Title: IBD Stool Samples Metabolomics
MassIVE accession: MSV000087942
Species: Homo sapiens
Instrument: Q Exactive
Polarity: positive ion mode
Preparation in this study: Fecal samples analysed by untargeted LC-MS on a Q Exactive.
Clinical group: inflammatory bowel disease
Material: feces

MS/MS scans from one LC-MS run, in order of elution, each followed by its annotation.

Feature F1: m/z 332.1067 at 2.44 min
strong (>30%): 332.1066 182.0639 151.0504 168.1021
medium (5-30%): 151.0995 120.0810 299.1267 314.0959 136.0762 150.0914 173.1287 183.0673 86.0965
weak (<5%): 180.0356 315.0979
C16H18N3O3S+; most likely C16H17N3O3S as [M+H]+. No structure assigned. Likely class: Benzimidazoles. Confidence 0.96.
Fragment ions: 332.1066 = precursor; 314.0959 = C16H16N3O2S+ (loss of H2O); 299.1267 = C16H17N3O3+•; 182.0639 = C9H12NOS+ (loss of C7H6N2O2); 168.1021 = C9H14NO2+ (loss of C7H4N2OS); 151.0995 = C9H13NO+•; 151.0504 = C7H7N2O2+ (loss of C9H11NOS); 150.0914 = C9H12NO+ (loss of C7H6N2O2S); 136.0762 = C8H10NO+ (loss of C8H8N2O2S); 120.0810 = C8H10N+; 86.0965 = C5H12N+
Ranked candidates for C16H17N3O3S [M+H]+: 0.30 COc1c(C)cnc(CS(=O)c2nc3ccc(O)cc3[nH]2)c1C; 0.70 something else

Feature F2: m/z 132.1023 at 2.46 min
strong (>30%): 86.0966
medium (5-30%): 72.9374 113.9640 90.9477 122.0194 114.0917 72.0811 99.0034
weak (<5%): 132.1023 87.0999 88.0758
C6H14NO2+; most likely C6H13NO2 as [M+H]+. No structure assigned. Likely class: Carboxylic acids and derivatives. Confidence 0.99.
Fragment ions: 132.1023 = precursor; 114.0917 = C6H12NO+ (loss of H2O); 88.0758 = C4H10NO+ (loss of C2H4O); 86.0966 = C5H12N+ (loss of CH2O2); 72.0811 = C4H10N+ (loss of C2H4O2)
Ranked candidates for C6H13NO2 [M+H]+: 0.14 Leucine, CC(C)CC(N)C(=O)O; 0.12 Isoleucine, CCC(C)C(N)C(=O)O; 0.05 Norleucine, CCCCC(N)C(=O)O; 0.69 something else

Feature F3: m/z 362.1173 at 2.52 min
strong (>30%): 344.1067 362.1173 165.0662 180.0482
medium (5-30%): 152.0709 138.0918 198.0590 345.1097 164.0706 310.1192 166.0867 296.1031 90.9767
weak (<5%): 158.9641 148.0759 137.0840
C17H20N3O4S+; most likely C17H19N3O4S as [M+H]+. No structure assigned. Likely class: Benzimidazoles. Confidence 0.98.
Fragment ions: 362.1173 = precursor; 344.1067 = C17H18N3O3S+ (loss of H2O); 310.1192 = C17H16N3O3+ (loss of H4OS); 296.1031 = C16H14N3O3+ (loss of CH6OS); 198.0590 = C9H12NO2S+ (loss of C8H8N2O2); 180.0482 = C9H10NOS+ (loss of C8H10N2O3); 166.0867 = C9H12NO2+ (loss of C8H8N2O2S); 165.0662 = C8H9N2O2+ (loss of C9H11NO2S); 164.0706 = C9H10NO2+ (loss of C8H10N2O2S); 152.0709 = C8H10NO2+; 148.0759 = C9H10NO+; 138.0918 = C8H12NO+

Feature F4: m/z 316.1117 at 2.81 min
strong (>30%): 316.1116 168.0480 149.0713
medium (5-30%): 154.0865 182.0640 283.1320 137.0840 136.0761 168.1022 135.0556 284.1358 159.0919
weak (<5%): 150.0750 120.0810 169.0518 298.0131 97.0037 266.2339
Omeprazole 4-desmethylthioether, COc1ccc2nc(SCc3[nH]cc(C)c(=O)c3C)[nH]c2c1; C16H17N3O2S, [M+H]+. No standard was run. Likely class: Benzimidazoles. Confidence 0.91.
Fragment ions: 316.1116 = precursor; 283.1320 = C16H17N3O2+•; 182.0640 = C9H12NOS+ (loss of C7H6N2O); 168.1022 = C9H14NO2+ (loss of C7H4N2S); 168.0480 = C8H10NOS+ from *SCc1[nH]cc(C)c(=O)c1C; 159.0919 = C10H11N2+ (loss of C6H7NO2S); 154.0865 = C8H12NO2+ (loss of C8H6N2S); 149.0713 = C8H9N2O+ from *c1nc2ccc(OC)cc2[nH]1; 137.0840 = C8H11NO+•; 136.0761 = C8H10NO+ from *Cc1[nH]cc(C)c(=O)c1C; 135.0556 = C7H7N2O+ (loss of C9H11NOS); 120.0810 = C8H10N+ (loss of C8H8N2O2S); 97.0037 = C3HN2O2+
Ranked candidates for C16H17N3O2S [M+H]+: 0.91 Omeprazole 4-desmethylthioether, COc1ccc2nc(SCc3[nH]cc(C)c(=O)c3C)[nH]c2c1; 0.09 something else

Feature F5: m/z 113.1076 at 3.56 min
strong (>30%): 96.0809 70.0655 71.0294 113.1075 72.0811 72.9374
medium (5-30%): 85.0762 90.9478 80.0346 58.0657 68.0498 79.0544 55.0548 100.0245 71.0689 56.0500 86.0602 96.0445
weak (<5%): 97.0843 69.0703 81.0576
The ion is C6H13N2+. Confidence 1.00.
Fragment ions: 113.1075 = precursor; 96.0809 = C6H10N+ (loss of NH3); 85.0762 = C4H9N2+ (loss of C2H4); 72.0811 = C4H10N+ (loss of C2H3N); 70.0655 = C4H8N+ (loss of C2H5N); 69.0703 = C5H9+ (loss of CH4N2); 68.0498 = C4H6N+ (loss of C2H7N); 58.0657 = C3H8N+ (loss of C3H5N); 56.0500 = C3H6N+ (loss of C3H7N); 55.0548 = C4H7+ (loss of C2H6N2)
